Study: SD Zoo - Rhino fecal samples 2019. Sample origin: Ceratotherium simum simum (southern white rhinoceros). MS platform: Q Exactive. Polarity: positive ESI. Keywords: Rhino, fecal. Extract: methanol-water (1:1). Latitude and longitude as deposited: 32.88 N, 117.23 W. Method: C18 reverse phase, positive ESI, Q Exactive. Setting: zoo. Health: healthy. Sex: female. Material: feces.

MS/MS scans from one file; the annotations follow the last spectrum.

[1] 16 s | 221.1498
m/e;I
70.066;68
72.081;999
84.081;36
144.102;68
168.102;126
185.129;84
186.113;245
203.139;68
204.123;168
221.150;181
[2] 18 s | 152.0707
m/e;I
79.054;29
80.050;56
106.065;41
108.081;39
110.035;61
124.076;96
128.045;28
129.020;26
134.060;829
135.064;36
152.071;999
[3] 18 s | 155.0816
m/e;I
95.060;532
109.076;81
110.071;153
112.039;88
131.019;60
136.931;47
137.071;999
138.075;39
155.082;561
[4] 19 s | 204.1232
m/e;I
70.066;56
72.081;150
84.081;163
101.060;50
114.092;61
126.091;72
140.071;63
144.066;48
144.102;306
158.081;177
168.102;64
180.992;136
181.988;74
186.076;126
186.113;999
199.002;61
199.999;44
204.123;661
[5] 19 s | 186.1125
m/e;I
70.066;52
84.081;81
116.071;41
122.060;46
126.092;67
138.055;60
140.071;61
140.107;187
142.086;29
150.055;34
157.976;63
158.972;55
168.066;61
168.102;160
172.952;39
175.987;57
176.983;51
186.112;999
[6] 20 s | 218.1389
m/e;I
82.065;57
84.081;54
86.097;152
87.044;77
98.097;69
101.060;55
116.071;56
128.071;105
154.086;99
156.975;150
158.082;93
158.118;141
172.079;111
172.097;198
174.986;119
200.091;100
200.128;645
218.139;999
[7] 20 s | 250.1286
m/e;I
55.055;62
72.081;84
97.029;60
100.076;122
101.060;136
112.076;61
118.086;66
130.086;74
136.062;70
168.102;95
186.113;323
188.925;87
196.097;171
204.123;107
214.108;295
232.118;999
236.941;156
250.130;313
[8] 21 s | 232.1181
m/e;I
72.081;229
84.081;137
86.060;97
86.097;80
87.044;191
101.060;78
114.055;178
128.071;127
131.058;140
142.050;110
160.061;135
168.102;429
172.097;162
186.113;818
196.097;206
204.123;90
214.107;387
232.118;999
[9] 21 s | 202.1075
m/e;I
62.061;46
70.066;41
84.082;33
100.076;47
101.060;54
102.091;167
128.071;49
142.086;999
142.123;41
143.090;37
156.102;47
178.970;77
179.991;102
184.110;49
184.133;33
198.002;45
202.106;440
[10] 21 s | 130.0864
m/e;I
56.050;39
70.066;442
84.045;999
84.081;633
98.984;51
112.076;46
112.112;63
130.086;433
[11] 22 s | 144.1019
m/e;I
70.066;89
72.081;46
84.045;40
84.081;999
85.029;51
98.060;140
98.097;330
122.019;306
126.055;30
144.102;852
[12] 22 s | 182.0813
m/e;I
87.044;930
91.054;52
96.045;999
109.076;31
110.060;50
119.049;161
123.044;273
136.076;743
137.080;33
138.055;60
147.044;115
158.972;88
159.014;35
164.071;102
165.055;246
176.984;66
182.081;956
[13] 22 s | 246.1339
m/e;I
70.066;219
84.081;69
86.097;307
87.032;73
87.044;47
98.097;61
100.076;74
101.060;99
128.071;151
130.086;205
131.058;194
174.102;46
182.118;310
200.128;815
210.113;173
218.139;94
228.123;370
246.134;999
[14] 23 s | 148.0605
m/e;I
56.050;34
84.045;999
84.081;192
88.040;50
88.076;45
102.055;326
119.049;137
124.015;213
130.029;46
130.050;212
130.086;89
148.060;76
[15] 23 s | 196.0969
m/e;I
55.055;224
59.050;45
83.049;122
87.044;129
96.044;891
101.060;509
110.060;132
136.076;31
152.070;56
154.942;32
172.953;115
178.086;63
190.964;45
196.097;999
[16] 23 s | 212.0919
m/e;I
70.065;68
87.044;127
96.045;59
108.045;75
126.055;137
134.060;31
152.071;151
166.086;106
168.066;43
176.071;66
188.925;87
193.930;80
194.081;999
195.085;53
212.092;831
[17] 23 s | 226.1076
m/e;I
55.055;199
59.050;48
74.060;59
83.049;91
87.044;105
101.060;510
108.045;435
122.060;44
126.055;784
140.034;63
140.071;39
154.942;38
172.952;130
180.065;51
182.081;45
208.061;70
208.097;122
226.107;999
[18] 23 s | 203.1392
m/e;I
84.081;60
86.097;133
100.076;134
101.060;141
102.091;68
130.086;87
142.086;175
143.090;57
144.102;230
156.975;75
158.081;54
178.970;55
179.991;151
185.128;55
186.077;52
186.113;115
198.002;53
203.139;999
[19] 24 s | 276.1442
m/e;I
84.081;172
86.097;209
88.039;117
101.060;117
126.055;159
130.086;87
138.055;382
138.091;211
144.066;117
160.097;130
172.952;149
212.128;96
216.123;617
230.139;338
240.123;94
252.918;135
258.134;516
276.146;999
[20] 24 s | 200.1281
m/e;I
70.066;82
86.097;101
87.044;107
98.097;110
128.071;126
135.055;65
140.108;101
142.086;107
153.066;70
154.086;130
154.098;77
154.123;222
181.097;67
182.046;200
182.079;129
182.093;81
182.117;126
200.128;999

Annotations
1 (221.1498): Ion formula C9H21N2O4+; adduct and structure open. Likely class: Organooxygen compounds.
Peak assignments: 70.066 = C4H8N+; 72.081 = C4H10N+; 144.102 = C7H14NO2+ loss of C2H7NO2; 168.102 = C9H14NO2+ loss of 2 H2O + NH3; 185.129 = C9H17N2O2+ loss of 2 H2O; 186.113 = C9H16NO3+ loss of H2O + NH3; 203.139 = C9H19N2O3+ loss of H2O; 204.123 = C9H18NO4+ loss of NH3; 221.150 = precursor
2 (152.0707): Ion formula C8H10NO2+; adduct and structure open.
Peak assignments: 80.050 = C5H6N+ loss of C3H4O2; 106.065 = C7H8N+ loss of CH2O2; 108.081 = C7H10N+ loss of CO2; 124.076 = C7H10NO+ loss of CO; 134.060 = C8H8NO+ loss of H2O; 152.071 = precursor
3 (155.0816): C7H11N2O2+; most likely C7H10N2O2 as [M+H]+. No structure assigned.
Candidates for C7H10N2O2 [M+H]+, with the chance of each: 3-(1-methylimidazol-4-yl)propanoic acid, Cn1cnc(CCC(=O)O)c1, p=0.10; something else, p=0.90
Peak assignments: 95.060 = C5H7N2+ loss of C2H4O2; 109.076 = C6H9N2+ loss of CH2O2; 112.039 = C5H6NO2+ loss of C2H5N; 137.071 = C7H9N2O+ loss of H2O; 155.082 = precursor
4 (204.1232): Ion formula C9H18NO4+; adduct and structure open.
Peak assignments: 70.066 = C4H8N+; 72.081 = C4H10N+; 84.081 = C5H10N+; 101.060 = C5H9O2+; 114.092 = C6H12NO+ loss of C3H6O3; 126.091 = C7H12NO+ loss of C2H6O3; 140.071 = C7H10NO2+ loss of C2H8O2; 144.066 = C6H10NO3+ loss of C3H8O; 144.102 = C7H14NO2+ loss of C2H4O2; 158.081 = C7H12NO3+ loss of C2H6O; 168.102 = C9H14NO2+ loss of 2 H2O; 186.113 = C9H16NO3+ loss of H2O; 204.123 = precursor
5 (186.1125): Ion formula C9H16NO3+; adduct and structure open.
Peak assignments: 70.066 = C4H8N+; 84.081 = C5H10N+; 116.071 = C5H10NO2+ loss of C4H6O; 122.060 = C7H8NO+ loss of C2H8O2; 126.092 = C7H12NO+ loss of C2H4O2; 138.055 = C7H8NO2+ loss of C2H8O; 140.071 = C7H10NO2+ loss of C2H6O; 140.107 = C8H14NO+ loss of CH2O2; 142.086 = C7H12NO2+ loss of C2H4O; 168.102 = C9H14NO2+ loss of H2O; 186.112 = precursor
6 (218.1389): Ion formula C10H20NO4+; adduct and structure open.
Peak assignments: 82.065 = C5H8N+; 84.081 = C5H10N+; 86.097 = C5H12N+; 87.044 = C4H7O2+; 98.097 = C6H12N+; 101.060 = C5H9O2+; 116.071 = C5H10NO2+; 128.071 = C6H10NO2+ loss of C4H10O2; 154.086 = C8H12NO2+ loss of C2H8O2; 158.082 = C7H12NO3+ loss of C3H8O; 158.118 = C8H16NO2+ loss of C2H4O2; 172.097 = C8H14NO3+ loss of C2H6O; 200.128 = C10H18NO3+ loss of H2O; 218.139 = precursor
7 (250.1286): C10H20NO6+; most likely C10H19NO6 as [M+H]+. No structure assigned.
Candidates for C10H19NO6 [M+H]+, with the chance of each: CC(C)C(NCC1(O)OCC(O)C1O)C(=O)O (in silico), p=0.12; CC(C)C(NCC(=O)C(O)C(O)CO)C(=O)O, p=0.08; something else, p=0.80
Peak assignments: 55.055 = C4H7+; 72.081 = C4H10N+; 97.029 = C5H5O2+; 100.076 = C5H10NO+; 101.060 = C5H9O2+; 112.076 = C6H10NO+; 118.086 = C5H12NO2+; 130.086 = C6H12NO2+; 168.102 = C9H14NO2+ loss of CH6O4; 186.113 = C9H16NO3+ loss of CH2O2 + H2O; 196.097 = C10H14NO3+ loss of 3 H2O; 204.123 = C9H18NO4+ loss of CH2O2; 214.108 = C10H16NO4+ loss of 2 H2O; 232.118 = C10H18NO5+ loss of H2O; 250.130 = precursor
8 (232.1181): Ion formula C10H18NO5+; adduct and structure open. Likely class: Carboxylic acids and derivatives.
Peak assignments: 72.081 = C4H10N+; 84.081 = C5H10N+; 86.060 = C4H8NO+; 86.097 = C5H12N+; 87.044 = C4H7O2+; 101.060 = C5H9O2+; 114.055 = C5H8NO2+; 128.071 = C6H10NO2+; 142.050 = C6H8NO3+ loss of C4H10O2; 160.061 = C6H10NO4+ loss of C4H8O; 168.102 = C9H14NO2+ loss of CH2O2 + H2O; 172.097 = C8H14NO3+ loss of C2H4O2; 186.113 = C9H16NO3+ loss of CH2O2; 196.097 = C10H14NO3+ loss of 2 H2O; 204.123 = C9H18NO4+ loss of CO; 214.107 = C10H16NO4+ loss of H2O; 232.118 = precursor
9 (202.1075): C9H16NO4+; most likely C9H15NO4 as [M+H]+. No structure assigned.
Peak assignments: 100.076 = C5H10NO+; 101.060 = C5H9O2+; 102.091 = C5H12NO+; 128.071 = C6H10NO2+ loss of C3H6O2; 142.086 = C7H12NO2+ loss of C2H4O2; 156.102 = C8H14NO2+ loss of CH2O2; 202.106 = precursor
10 (130.0864): Ion formula C6H12NO2+; adduct and structure open. Likely class: Carboxylic acids and derivatives.
Peak assignments: 70.066 = C4H8N+ loss of C2H4O2; 84.045 = C4H6NO+ loss of C2H6O; 84.081 = C5H10N+ loss of CH2O2; 112.076 = C6H10NO+ loss of H2O; 130.086 = precursor
11 (144.1019): Ion formula C7H14NO2+; adduct and structure open.
Peak assignments: 70.066 = C4H8N+ loss of C3H6O2; 72.081 = C4H10N+ loss of C3H4O2; 84.045 = C4H6NO+ loss of C3H8O; 84.081 = C5H10N+ loss of C2H4O2; 85.029 = C4H5O2+ loss of C3H9N; 98.060 = C5H8NO+ loss of C2H6O; 98.097 = C6H12N+ loss of CH2O2; 144.102 = precursor
12 (182.0813): Ion formula C9H12NO3+; adduct and structure open.
Peak assignments: 87.044 = C4H7O2+ loss of C5H5NO; 91.054 = C7H7+ loss of C2H5NO3; 96.045 = C5H6NO+ loss of C4H6O2; 110.060 = C6H8NO+ loss of C3H4O2; 119.049 = C8H7O+ loss of CH5NO2; 123.044 = C7H7O2+ loss of C2H5NO; 136.076 = C8H10NO+ loss of CH2O2; 138.055 = C7H8NO2+ loss of C2H4O; 147.044 = C9H7O2+ loss of H2O + NH3; 164.071 = C9H10NO2+ loss of H2O; 165.055 = C9H9O3+ loss of NH3; 182.081 = precursor
13 (246.1339): Ion formula C11H20NO5+; adduct and structure open. Likely class: Carboxylic acids and derivatives.
Peak assignments: 70.066 = C4H8N+; 84.081 = C5H10N+; 86.097 = C5H12N+; 87.044 = C4H7O2+; 98.097 = C6H12N+; 100.076 = C5H10NO+; 101.060 = C5H9O2+; 128.071 = C6H10NO2+; 130.086 = C6H12NO2+; 182.118 = C10H16NO2+ loss of CH2O2 + H2O; 200.128 = C10H18NO3+ loss of CH2O2; 210.113 = C11H16NO3+ loss of 2 H2O; 218.139 = C10H20NO4+ loss of CO; 228.123 = C11H18NO4+ loss of H2O; 246.134 = precursor
14 (148.0605): Formula C5H9NO4, ion [M+H]+. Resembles glutamic acid (NC(CCC(=O)O)C(=O)O) but not peak for peak; possibly an isomer. Class: Organic acids and derivatives / Carboxylic acids and derivatives.
Peak assignments: 56.050 = C3H6N+ loss of C2H4O4; 84.045 = C4H6NO+ loss of CH2O2 + H2O; 88.040 = C3H6NO2+ loss of C2H4O2; 102.055 = C4H8NO2+ loss of CH2O2; 130.050 = C5H8NO3+ loss of H2O; 148.060 = precursor
15 (196.0969): Ion formula C10H14NO3+; adduct and structure open.
Peak assignments: 55.055 = C4H7+; 59.050 = C3H7O+; 83.049 = C5H7O+; 87.044 = C4H7O2+; 96.044 = C5H6NO+; 101.060 = C5H9O2+ loss of C5H5NO; 110.060 = C6H8NO+ loss of C4H6O2; 152.070 = C8H10NO2+ loss of C2H4O; 178.086 = C10H12NO2+ loss of H2O; 196.097 = precursor
16 (212.0919): Ion formula C10H14NO4+; adduct and structure open.
Peak assignments: 70.065 = C4H8N+; 87.044 = C4H7O2+; 96.045 = C5H6NO+; 108.045 = C6H6NO+; 126.055 = C6H8NO2+ loss of C4H6O2; 152.071 = C8H10NO2+ loss of C2H4O2; 166.086 = C9H12NO2+ loss of CH2O2; 168.066 = C8H10NO3+ loss of C2H4O; 176.071 = C10H10NO2+ loss of 2 H2O; 194.081 = C10H12NO3+ loss of H2O; 212.092 = precursor
17 (226.1076): Ion formula C11H16NO4+; adduct and structure open.
Peak assignments: 55.055 = C4H7+; 59.050 = C3H7O+; 74.060 = C3H8NO+; 83.049 = C5H7O+; 87.044 = C4H7O2+; 101.060 = C5H9O2+; 108.045 = C6H6NO+; 122.060 = C7H8NO+; 126.055 = C6H8NO2+; 140.034 = C6H6NO3+ loss of C5H10O; 140.071 = C7H10NO2+ loss of C4H6O2; 180.065 = C9H10NO3+ loss of C2H6O; 182.081 = C9H12NO3+ loss of C2H4O; 208.097 = C11H14NO3+ loss of H2O; 226.107 = precursor
18 (203.1392): Ion formula C9H19N2O3+; adduct and structure open.
Peak assignments: 84.081 = C5H10N+; 86.097 = C5H12N+; 100.076 = C5H10NO+; 101.060 = C5H9O2+; 102.091 = C5H12NO+; 130.086 = C6H12NO2+ loss of C3H7NO; 142.086 = C7H12NO2+ loss of C2H7NO; 144.102 = C7H14NO2+ loss of C2H5NO; 158.081 = C7H12NO3+ loss of C2H7N; 185.128 = C9H17N2O2+ loss of H2O; 186.113 = C9H16NO3+ loss of NH3; 203.139 = precursor
19 (276.1442): Ion formula C12H22NO6+; adduct and structure open. Likely class: Carboxylic acids and derivatives.
Candidates for C12H23NO7 [M+H-H2O]+, with the chance of each: CC(C)CC(NC(C=O)C(O)C(O)C(O)CO)C(=O)O, p=0.25; CC(C)CC(NCC(=O)C(O)C(O)C(O)CO)C(=O)O, p=0.06; something else, p=0.69
Peak assignments: 84.081 = C5H10N+; 86.097 = C5H12N+; 88.039 = C3H6NO2+; 101.060 = C5H9O2+; 126.055 = C6H8NO2+; 130.086 = C6H12NO2+; 138.055 = C7H8NO2+; 138.091 = C8H12NO+; 144.066 = C6H10NO3+; 160.097 = C7H14NO3+; 212.128 = C11H18NO3+ loss of CH2O2 + H2O; 216.123 = C10H18NO4+ loss of C2H4O2; 230.139 = C11H20NO4+ loss of CH2O2; 240.123 = C12H18NO4+ loss of 2 H2O; 258.134 = C12H20NO5+ loss of H2O; 276.146 = precursor
20 (200.1281): Ion formula C10H18NO3+; adduct and structure open.
Peak assignments: 70.066 = C4H8N+; 86.097 = C5H12N+; 87.044 = C4H7O2+; 98.097 = C6H12N+; 128.071 = C6H10NO2+ loss of C4H8O; 140.108 = C8H14NO+ loss of C2H4O2; 142.086 = C7H12NO2+ loss of C3H6O; 154.086 = C8H12NO2+ loss of C2H6O; 154.123 = C9H16NO+ loss of CH2O2; 182.093 = C10H14O3+•; 182.117 = C10H16NO2+ loss of H2O; 200.128 = precursor
